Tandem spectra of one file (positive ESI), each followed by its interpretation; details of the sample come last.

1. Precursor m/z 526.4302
89.0597 = 100%
133.0858 = 63%
57.0703 = 60% (C4H9+)
71.0858 = 53% (C5H11+)
85.1013 = 39% (C6H13+)
97.1013 = 19% (C7H13+)
81.0700 = 16% (C6H9+)
177.1121 = 16%
83.0855 = 14% (C6H11+)
125.0960 = 12%
109.1010 = 12% (C8H13+)
67.0546 = 11% (C5H7+)
69.0702 = 11% (C5H9+)
107.0855 = 11% (C8H11+)
55.0546 = 9% (C4H7+)
111.1161 = 8% (C8H15+)
327.2030 = 6%
95.0855 = 6% (C7H11+)
135.1169 = 5% (C10H15+)
99.1171 = 5% (C7H15+)
121.1012 = 4%
153.0912 = 4% (C9H13O2+)
139.0751 = 4% (C8H11O2+)
Likely formula C27H56O8 ([M+NH4]+, ion C27H60NO8+). Likely class: Organooxygen compounds. Retention time: 420 s.
Chance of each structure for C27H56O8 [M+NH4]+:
- CCCCCCCCCCCCCOCCOCCOCCOCCOCCOCCOCCO: 30%
- CC(C)CCCCCCCCCCOCCOCCOCCOCCOCCOCCOCCO: 6%
- not listed: 64%

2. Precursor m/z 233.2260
121.1010 = 100%
233.2261 = 88% (C17H29+ precursor)
135.1166 = 85% (C10H15+ loss of C7H14)
81.0700 = 62% (C6H9+)
95.0854 = 58% (C7H11+)
67.0545 = 46% (C5H7+)
93.0698 = 41% (C7H9+)
149.1323 = 28% (C11H17+ loss of C6H12)
107.0854 = 28% (C8H11+)
79.0544 = 27% (C6H7+)
109.1009 = 18% (C8H13+)
83.0855 = 10% (C6H11+)
151.1481 = 9% (C11H19+ loss of C6H10)
137.1323 = 8% (C10H17+ loss of C7H12)
69.0700 = 8% (C5H9+)
163.1477 = 7% (C12H19+ loss of C5H10)
123.1166 = 7% (C9H15+)
145.1006 = 6%
165.1625 = 5%
Composition C17H29+; not identified further. Retention time: 418 s.

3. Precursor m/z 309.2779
81.0701 = 100% (C6H9+)
95.0854 = 89% (C7H11+)
69.0701 = 67% (C5H9+)
109.1010 = 64% (C8H13+)
71.0859 = 61% (C5H11+)
121.1011 = 56%
57.0703 = 52% (C4H9+)
83.0855 = 47% (C6H11+)
291.1938 = 47%
107.0853 = 43% (C8H11+)
133.1012 = 41% (C10H13+)
67.0545 = 40% (C5H7+)
93.0699 = 38% (C7H9+)
119.0854 = 35% (C9H11+)
137.0961 = 30% (C9H13O+)
245.2265 = 29% (C18H29+ loss of C2H8O2)
99.0804 = 28% (C6H11O+)
97.1013 = 28% (C7H13+)
105.0699 = 28% (C8H9+)
55.0546 = 25% (C4H7+)
151.1124 = 18% (C10H15O+)
309.2773 = 17% (C20H37O2+ precursor)
97.0645 = 17% (C6H9O+)
135.1167 = 17% (C10H15+)
263.2362 = 16% (C18H31O+ loss of C2H6O)
291.2285 = 16%
79.0543 = 15% (C6H7+)
193.1227 = 14%
Composition C20H37O2+; not identified further. Retention time: 421 s.

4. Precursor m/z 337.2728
337.2739 = 100% (C21H37O3+ precursor)
319.2620 = 70% (C21H35O2+ loss of H2O)
81.0701 = 58% (C6H9+)
95.0855 = 53% (C7H11+)
67.0546 = 50% (C5H7+)
109.1009 = 42% (C8H13+)
93.0698 = 41% (C7H9+)
107.0853 = 36% (C8H11+)
291.1955 = 29%
99.0802 = 28% (C6H11O+)
121.1008 = 27%
71.0857 = 25% (C5H11+)
69.0702 = 24% (C5H9+)
83.0856 = 24% (C6H11+)
57.0703 = 22% (C4H9+)
123.0804 = 22%
55.0547 = 20% (C4H7+)
97.1011 = 20% (C7H13+)
133.1011 = 18% (C10H13+)
85.0649 = 18% (C5H9O+)
135.1166 = 17% (C10H15+)
79.0544 = 16% (C6H7+)
71.0495 = 16% (C4H7O+)
119.0855 = 16% (C9H11+)
109.0648 = 16% (C7H9O+)
95.0494 = 14% (C6H7O+)
57.0341 = 14% (C3H5O+)
149.0956 = 13% (C10H13O+)
Composition C21H37O3+; not identified further. Retention time: 412 s.

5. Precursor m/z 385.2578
125.0960 = 100%
57.0703 = 69% (C4H9+)
95.0854 = 62% (C7H11+)
97.1012 = 51% (C7H13+)
143.1067 = 41% (C8H15O2+)
83.0855 = 39% (C6H11+)
385.2617 = 38% (C21H37O6+ precursor)
109.1010 = 38% (C8H13+)
67.0546 = 31% (C5H7+)
55.0547 = 30% (C4H7+)
127.1115 = 29% (C8H15O+)
81.0700 = 21% (C6H9+)
107.0856 = 20% (C8H11+)
111.0804 = 20% (C7H11O+)
123.0804 = 19%
93.0699 = 18% (C7H9+)
79.0545 = 15% (C6H7+)
113.0960 = 15% (C7H13O+)
153.0915 = 9% (C9H13O2+)
69.0703 = 8% (C5H9+)
71.0858 = 8% (C5H11+)
85.1013 = 8% (C6H13+)
157.0865 = 8% (C8H13O3+)
121.1012 = 8%
217.1436 = 7% (C11H21O4+)
137.0964 = 7% (C9H13O+)
189.1124 = 7% (C9H17O4+)
175.0962 = 6% (C8H15O4+)
Tentative composition C21H37O6+. Another ion of the same compound would help confirm this. Retention time: 403 s.

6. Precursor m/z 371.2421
125.0960 = 100%
57.0703 = 93% (C4H9+)
97.1011 = 88% (C7H13+)
189.1120 = 63% (C9H17O4+)
127.1117 = 57% (C8H15O+)
371.2432 = 51% (C20H35O6+ precursor)
109.1011 = 46% (C8H13+)
67.0545 = 32% (C5H7+)
83.0855 = 30% (C6H11+)
81.0700 = 29% (C6H9+)
227.1275 = 26% (C12H19O4+)
107.0857 = 26% (C8H11+)
95.0856 = 25% (C7H11+)
55.0547 = 22% (C4H7+)
71.0858 = 20% (C5H11+)
99.0801 = 19% (C6H11O+)
171.1011 = 16% (C9H15O3+)
93.0698 = 15% (C7H9+)
79.0543 = 11% (C6H7+)
111.0805 = 10% (C7H11O+)
135.0803 = 6%
153.0909 = 6% (C9H13O2+)
119.0852 = 6% (C9H11+)
126.0992 = 5%
163.1120 = 5% (C11H15O+)
135.1163 = 5% (C10H15+)
69.0701 = 5% (C5H9+)
283.2634 = 4% (C18H35O2+ loss of C2O4)
Tentative composition C20H35O6+. Retention time: 412 s.

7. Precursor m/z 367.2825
367.2847 = 100% (C22H39O4+ precursor)
225.1845 = 90% (C14H25O2+)
81.0698 = 53% (C6H9+)
95.0856 = 48% (C7H11+)
71.0857 = 30% (C5H11+)
99.0803 = 30% (C6H11O+)
109.1011 = 28% (C8H13+)
275.2007 = 28%
67.0545 = 28% (C5H7+)
107.0854 = 27% (C8H11+)
97.1013 = 24% (C7H13+)
83.0855 = 23% (C6H11+)
93.0698 = 23% (C7H9+)
69.0702 = 23% (C5H9+)
125.0960 = 21%
121.1010 = 13%
163.1123 = 13% (C11H15O+)
57.0703 = 12% (C4H9+)
55.0546 = 11% (C4H7+)
349.2747 = 11%
137.0961 = 11%
127.1117 = 10%
149.0963 = 10% (C10H13O+)
159.1171 = 10% (C12H15+)
71.0491 = 10%
97.0647 = 10% (C6H9O+)
147.1163 = 9% (C11H15+)
151.1115 = 9%
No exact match. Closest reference: FA 18:2;O ([M+H-H2O]+ 279.2319), shifted by +88.0524 (+C4H8O2). That gives C22H39O4+. The formula is firmer than the structure. Retention time: 417 s.

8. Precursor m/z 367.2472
275.2002 = 100% (C18H27O2+ loss of C3H8O3)
165.1274 = 50%
81.0700 = 40% (C6H9+)
151.1116 = 36% (C10H15O+)
95.0855 = 36% (C7H11+)
177.1269 = 29% (C12H17O+)
93.0696 = 29% (C7H9+)
67.0544 = 28% (C5H7+)
163.1115 = 28% (C11H15O+)
71.0858 = 24%
107.0854 = 23% (C8H11+)
109.1011 = 23% (C8H13+)
259.1685 = 21%
99.0803 = 21% (C6H11O+)
367.2461 = 21% (C21H35O5+ precursor)
95.0491 = 20% (C6H7O+)
79.0544 = 20% (C6H7+)
191.1425 = 19% (C13H19O+)
83.0856 = 17% (C6H11+)
121.1008 = 17%
149.0961 = 17% (C10H13O+)
133.1011 = 17% (C10H13+)
125.0959 = 14%
159.1167 = 14% (C12H15+)
123.0802 = 14%
97.1012 = 14% (C7H13+)
119.0854 = 13% (C9H11+)
57.0703 = 13% (C4H9+)
Level 3: related to MG 18:3, with +O -H2 (+13.9793 Da). Formula C21H34O5, [M+H]+. The scaffold is a hypothesis. Retention time: 411 s.

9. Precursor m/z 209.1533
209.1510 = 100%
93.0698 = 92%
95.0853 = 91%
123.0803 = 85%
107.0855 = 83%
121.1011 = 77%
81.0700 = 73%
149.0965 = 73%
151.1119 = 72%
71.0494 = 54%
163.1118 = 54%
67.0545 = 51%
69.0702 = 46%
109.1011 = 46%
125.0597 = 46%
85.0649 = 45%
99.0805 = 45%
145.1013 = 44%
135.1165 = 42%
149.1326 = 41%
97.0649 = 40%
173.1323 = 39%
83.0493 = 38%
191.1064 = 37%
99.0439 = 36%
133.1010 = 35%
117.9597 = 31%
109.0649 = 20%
No annotation. Retention time: 416 s.

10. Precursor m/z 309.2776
81.0699 = 100% (C6H9+)
69.0701 = 81% (C5H9+)
95.0855 = 80% (C7H11+)
291.1951 = 75%
97.1011 = 68% (C7H13+)
83.0855 = 65% (C6H11+)
71.0857 = 63% (C5H11+)
67.0545 = 58% (C5H7+)
107.0853 = 53% (C8H11+)
109.1014 = 52% (C8H13+)
121.1012 = 50%
57.0703 = 44% (C4H9+)
93.0698 = 39% (C7H9+)
55.0547 = 38% (C4H7+)
133.1012 = 34% (C10H13+)
137.0958 = 33% (C9H13O+)
79.0541 = 33% (C6H7+)
119.0854 = 30% (C9H11+)
193.1226 = 30%
91.0540 = 29% (C7H7+)
105.0697 = 26% (C8H9+)
99.0802 = 26% (C6H11O+)
125.0958 = 25%
263.2007 = 24%
123.0806 = 23%
147.1168 = 22% (C11H15+)
97.0647 = 22% (C6H9O+)
151.1118 = 21% (C10H15O+)
Composition C20H37O2+; not identified further. Retention time: 385 s.

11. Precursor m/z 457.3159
125.0959 = 100%
97.1010 = 87% (C7H13+)
71.0858 = 55% (C5H11+)
189.1124 = 50% (C9H17O4+)
99.0804 = 48% (C6H11O+)
83.0856 = 46% (C6H11+)
107.0855 = 45% (C8H11+)
55.0547 = 41% (C4H7+)
95.0853 = 35% (C7H11+)
79.0542 = 34% (C6H7+)
81.0700 = 34% (C6H9+)
69.0701 = 27% (C5H9+)
67.0545 = 26% (C5H7+)
57.0703 = 25% (C4H9+)
109.1008 = 23% (C8H13+)
93.0699 = 23% (C7H9+)
143.1068 = 17% (C8H15O2+)
119.0853 = 17% (C9H11+)
135.0802 = 15%
163.1120 = 15% (C11H15O+)
199.1323 = 15% (C11H19O3+)
111.0805 = 14% (C7H11O+)
85.1011 = 12% (C6H13+)
175.1114 = 12% (C12H15O+)
127.1117 = 8% (C8H15O+)
69.0338 = 8% (C4H5O+)
121.1011 = 8%
97.0647 = 7% (C6H9O+)
Ion C25H45O7+; neutral C25H44O7, RDBE 4; structure open. Retention time: 386 s.

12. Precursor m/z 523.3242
523.3232 = 100% (C29H47O8+ precursor)
125.0963 = 56%
97.1011 = 44% (C7H13+)
95.0854 = 41% (C7H11+)
107.0851 = 41% (C8H11+)
81.0700 = 38% (C6H9+)
83.0855 = 34% (C6H11+)
93.0699 = 30% (C7H9+)
67.0545 = 30% (C5H7+)
279.1937 = 30%
99.0801 = 26% (C6H11O+)
109.1009 = 26% (C8H13+)
71.0859 = 26% (C5H11+)
79.0544 = 24% (C6H7+)
123.0801 = 23%
227.1287 = 19%
109.0645 = 13% (C7H9O+)
91.0543 = 13% (C7H7+)
121.1010 = 13%
189.1120 = 12% (C9H17O4+)
151.1114 = 12% (C10H15O+)
69.0702 = 12% (C5H9+)
111.0807 = 12% (C7H11O+)
161.0961 = 12% (C11H13O+)
153.0908 = 11% (C9H13O2+)
135.0804 = 11%
123.1165 = 10% (C9H15+)
55.0547 = 10% (C4H7+)
Formula only (level 4): C29H46O8, [M+H]+. Retention time: 395 s.

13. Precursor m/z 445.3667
427.3578 = 100% (C29H47O2+ loss of H2O)
191.1066 = 83% (C12H15O2+)
81.0701 = 54% (C6H9+)
287.2005 = 51%
109.1013 = 45% (C8H13+)
69.0703 = 44% (C5H9+)
95.0855 = 38% (C7H11+)
445.3654 = 35% (C29H49O3+ precursor)
97.1012 = 31% (C7H13+)
107.0854 = 29% (C8H11+)
175.1117 = 29% (C12H15O+)
71.0858 = 27% (C5H11+)
93.0699 = 26% (C7H9+)
409.3459 = 26% (C29H45O+ loss of 2 H2O)
83.0856 = 23% (C6H11+)
159.1169 = 21% (C12H15+)
147.1169 = 21% (C11H15+)
269.1885 = 20%
121.1008 = 19%
135.1168 = 19% (C10H15+)
125.0960 = 19%
133.1010 = 19% (C10H13+)
173.0964 = 19% (C12H13O+)
119.0857 = 17% (C9H11+)
173.1321 = 16% (C13H17+)
145.1019 = 14% (C11H13+)
67.0547 = 11% (C5H7+)
251.1787 = 11%
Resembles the [M+H]+ spectrum of Ergosterol peroxide (CC(C)C(C)C=CC(C)C1CCC2C1(C)CCC1C23C=CC2(CC(O)CCC12C)OO3, m/z 429.3363); the precursor differs by +CH4. Likely C29H48O3, observed as [M+H]+. The scaffold is a hypothesis. Retention time: 415 s.

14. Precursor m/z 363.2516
363.2518 = 100% (C22H35O4+ precursor)
99.0804 = 26% (C6H11O+)
95.0855 = 23% (C7H11+)
81.0700 = 22% (C6H9+)
71.0859 = 21% (C5H11+)
109.0647 = 20% (C7H9O+)
85.0646 = 19% (C5H9O+)
107.0856 = 14% (C8H11+)
135.0806 = 14%
345.2417 = 12% (C22H33O3+ loss of H2O)
147.1166 = 12% (C11H15+)
123.0804 = 11%
109.1011 = 11% (C8H13+)
93.0698 = 11% (C7H9+)
137.0958 = 11% (C9H13O+)
97.0647 = 10% (C6H9O+)
111.0806 = 10% (C7H11O+)
57.0703 = 10% (C4H9+)
79.0544 = 9% (C6H7+)
163.1117 = 9% (C11H15O+)
95.0490 = 8% (C6H7O+)
145.1013 = 8% (C11H13+)
69.0700 = 7% (C5H9+)
193.1217 = 7% (C12H17O2+)
191.1060 = 7% (C12H15O2+)
127.1115 = 7% (C8H15O+)
67.0545 = 7% (C5H7+)
125.0959 = 7%
Composition C22H35O4+; not identified further. Retention time: 419 s.

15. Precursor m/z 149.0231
149.0233 = 100% (C8H5O3+ precursor)
121.0283 = 25% (C7H5O2+ loss of CO)
105.0334 = 12% (C7H5O+ loss of CO2)
93.0698 = 11%
107.0854 = 9%
121.1010 = 6%
65.0389 = 6% (C5H5+ loss of C3O3)
131.0851 = 4%
79.0545 = 3%
93.0335 = 3% (C6H5O+ loss of C2O2)
105.0699 = 3%
121.0644 = 3%
81.0700 = 3%
91.0540 = 3%
107.0494 = 2%
98.0361 = 2%
111.0439 = 2%
55.0182 = 1%
67.0545 = 1%
130.0287 = 1%
Composition C8H5O3+; not identified further. Retention time: 406 s.

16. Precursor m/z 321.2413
321.2411 = 100% (C20H33O3+ precursor)
81.0699 = 46% (C6H9+)
275.1996 = 36% (C18H27O2+ loss of C2H6O)
151.1115 = 34% (C10H15O+)
93.0698 = 33% (C7H9+)
109.1010 = 32% (C8H13+)
95.0853 = 32% (C7H11+)
71.0858 = 27% (C5H11+)
107.0853 = 26% (C8H11+)
67.0545 = 26% (C5H7+)
95.0491 = 25% (C6H7O+)
133.1012 = 24% (C10H13+)
99.0804 = 22% (C6H11O+)
105.0698 = 20% (C8H9+)
123.0803 = 20%
145.1009 = 20% (C11H13+)
121.1012 = 20%
149.0957 = 19% (C10H13O+)
165.1273 = 19% (C11H17O+)
97.1012 = 19% (C7H13+)
91.0541 = 19% (C7H7+)
163.1117 = 18% (C11H15O+)
137.0958 = 18% (C9H13O+)
131.0854 = 17% (C10H11+)
83.0855 = 16% (C6H11+)
177.1271 = 16% (C12H17O+)
79.0543 = 16% (C6H7+)
119.0856 = 15% (C9H11+)
Likely formula C20H32O3 ([M+H]+, ion C20H33O3+). Retention time: 386 s.

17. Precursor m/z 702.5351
89.0597 = 100% (C4H9O2+)
133.0857 = 51% (C6H13O3+)
71.0857 = 47% (C5H11+)
57.0703 = 40% (C4H9+)
85.1012 = 32% (C6H13+)
125.0959 = 21%
177.1118 = 18% (C8H17O4+)
81.0700 = 17% (C6H9+)
95.0855 = 9% (C7H11+)
97.1014 = 9% (C7H13+)
227.1271 = 8% (C12H19O4+)
189.1120 = 8% (C9H17O4+)
87.0440 = 7% (C4H7O2+)
69.0700 = 7% (C5H9+)
109.1010 = 6% (C8H13+)
163.1115 = 6% (C11H15O+)
281.2112 = 6% (C17H29O3+)
93.0697 = 5% (C7H9+)
73.0652 = 5% (C4H9O+)
117.0912 = 5% (C6H13O2+)
79.0543 = 5% (C6H7+)
55.0548 = 5% (C4H7+)
151.1114 = 5% (C10H15O+)
153.0910 = 5% (C9H13O2+)
83.0857 = 5% (C6H11+)
565.9156 = 4%
210.8396 = 4%
67.0543 = 4% (C5H7+)
Likely formula C35H72O12 ([M+NH4]+, ion C35H76NO12+). Retention time: 417 s.
Chance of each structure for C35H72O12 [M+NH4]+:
- CCCCCCCCCCCCCOCCOCCOCCOCCOCCOCCOCCOCCOCCOCCOCCO: 30%
- CC(C)CCCCCCCCCCOCCOCCOCCOCCOCCOCCOCCOCCOCCOCCOCCO: 8%
- not listed: 62%

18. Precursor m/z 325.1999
95.0855 = 100% (C7H11+)
109.1012 = 100% (C8H13+)
81.0701 = 60% (C6H9+)
67.0545 = 52% (C5H7+)
71.0858 = 51% (C5H11+)
93.0699 = 46% (C7H9+)
121.1007 = 44%
163.1122 = 39% (C11H15O+)
135.1169 = 39% (C10H15+)
83.0856 = 36% (C6H11+)
107.0855 = 31% (C8H11+)
79.0543 = 30% (C6H7+)
145.1009 = 30% (C11H13+)
125.0960 = 27%
99.0805 = 26% (C6H11O+)
119.0855 = 26% (C9H11+)
155.1066 = 25% (C9H15O2+)
97.1010 = 25% (C7H13+)
137.0959 = 23% (C9H13O+)
57.0703 = 23% (C4H9+)
69.0701 = 21% (C5H9+)
95.0493 = 19% (C6H7O+)
307.1910 = 13% (C18H27O4+ loss of H2O)
91.0542 = 13% (C7H7+)
279.1934 = 12%
227.1274 = 12% (C12H19O4+ loss of C6H10O)
55.0547 = 11% (C4H7+)
125.0601 = 10% (C7H9O2+)
Tentative composition C18H29O5+. Retention time: 419 s.

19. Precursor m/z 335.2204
95.0854 = 100% (C7H11+)
81.0700 = 91% (C6H9+)
335.2224 = 70% (C20H31O4+ precursor)
67.0545 = 57% (C5H7+)
109.1010 = 54% (C8H13+)
121.1009 = 47%
93.0697 = 47% (C7H9+)
71.0857 = 38%
135.1165 = 34% (C10H15+)
289.1794 = 33%
83.0856 = 31% (C6H11+)
107.0855 = 28% (C8H11+)
105.0698 = 26% (C8H9+)
69.0700 = 26% (C5H9+)
97.1011 = 26% (C7H13+)
99.0805 = 24%
85.0647 = 24% (C5H9O+)
119.0855 = 22% (C9H11+)
317.2099 = 21% (C20H29O3+ loss of H2O)
123.0797 = 21%
317.2837 = 14%
55.0547 = 14% (C4H7+)
151.1116 = 14% (C10H15O+)
147.1167 = 13% (C11H15+)
133.1011 = 13% (C10H13+)
125.0964 = 13%
173.1321 = 13%
165.0904 = 12% (C10H13O2+)
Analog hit: FA 18:3;O2 | [M+H-H2O]+ | delta +42.0106 | +C2H2O. That gives C20H31O4+. The scaffold is a hypothesis. Retention time: 399 s.

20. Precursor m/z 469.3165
97.1011 = 100% (C7H13+)
125.0961 = 76%
95.0855 = 59% (C7H11+)
469.3211 = 49% (C26H45O7+ precursor)
83.0855 = 47% (C6H11+)
81.0700 = 47% (C6H9+)
109.1012 = 46% (C8H13+)
107.0856 = 44% (C8H11+)
189.1120 = 41% (C9H17O4+)
99.0803 = 37% (C6H11O+)
71.0857 = 37% (C5H11+)
67.0545 = 31% (C5H7+)
55.0547 = 28% (C4H7+)
93.0698 = 28% (C7H9+)
121.1012 = 27%
133.1013 = 23% (C10H13+)
69.0702 = 23% (C5H9+)
227.1277 = 22% (C12H19O4+)
97.0648 = 20% (C6H9O+)
123.1168 = 19% (C9H15+)
57.0703 = 19% (C4H9+)
79.0544 = 17% (C6H7+)
189.1641 = 16% (C14H21+)
69.0339 = 16% (C4H5O+)
127.1116 = 15% (C8H15O+)
123.0806 = 14%
85.0648 = 14% (C5H9O+)
119.0852 = 14% (C9H11+)
Level 4: C26H44O7 | [M+H]+. Retention time: 381 s.

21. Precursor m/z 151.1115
151.1117 = 100% (C10H15O+ precursor)
81.0336 = 93% (C5H5O+ loss of C5H10)
81.0699 = 32% (C6H9+ loss of C4H6O)
95.0491 = 29% (C6H7O+ loss of C4H8)
67.0545 = 28% (C5H7+ loss of C5H8O)
53.0391 = 24% (C4H5+ loss of C6H10O)
95.0854 = 22% (C7H11+ loss of C3H4O)
105.0698 = 21% (C8H9+ loss of C2H6O)
93.0699 = 21% (C7H9+ loss of C3H6O)
69.0701 = 18% (C5H9+ loss of C5H6O)
109.0648 = 16% (C7H9O+ loss of C3H6)
123.0805 = 16%
107.0853 = 12% (C8H11+ loss of C2H4O)
133.1010 = 12% (C10H13+ loss of H2O)
109.1014 = 12% (C8H13+ loss of C2H2O)
91.0543 = 11% (C7H7+ loss of C3H8O)
79.0544 = 11% (C6H7+ loss of C4H8O)
69.0338 = 8% (C4H5O+ loss of C6H10)
83.0491 = 7% (C5H7O+ loss of C5H8)
57.0703 = 6% (C4H9+ loss of C6H6O)
123.1164 = 5% (C9H15+ loss of CO)
Composition C10H15O+; not identified further. May be an in-source fragment. Retention time: 395 s.

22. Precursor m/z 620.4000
125.0959 = 100%
227.1277 = 70% (C12H19O4+)
97.1009 = 60% (C7H13+)
189.1124 = 55% (C9H17O4+)
107.0855 = 47% (C8H11+)
83.0855 = 34% (C6H11+)
153.0905 = 31% (C9H13O2+)
55.0547 = 28% (C4H7+)
369.2255 = 27%
387.2372 = 27% (C20H35O7+)
443.2616 = 26%
93.0696 = 15% (C7H9+)
81.0701 = 13% (C6H9+)
415.2687 = 13% (C22H39O7+)
79.0542 = 12% (C6H7+)
109.0647 = 12% (C7H9O+)
171.1012 = 10% (C9H15O3+)
95.0855 = 10% (C7H11+)
123.0801 = 10%
109.1010 = 10% (C8H13+)
133.1011 = 9% (C10H13+)
135.0801 = 9%
69.0337 = 9% (C4H5O+)
245.1371 = 8%
105.0696 = 8% (C8H9+)
111.0800 = 8% (C7H11O+)
97.0651 = 8% (C6H9O+)
126.0991 = 8%
Likely formula C31H54O11 ([M+NH4]+, ion C31H58NO11+). Retention time: 383 s.

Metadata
Source: Homo sapiens
MS platform: Q Exactive
Study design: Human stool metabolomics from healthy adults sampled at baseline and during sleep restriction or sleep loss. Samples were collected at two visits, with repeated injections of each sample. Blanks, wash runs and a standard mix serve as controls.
Material: stool
Method: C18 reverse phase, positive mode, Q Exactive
Treatment: sleep restriction/sleep loss
Time: visit 1
Extract: ethanol-water (9:1)
Dataset: ONR Primary - Stool
Repository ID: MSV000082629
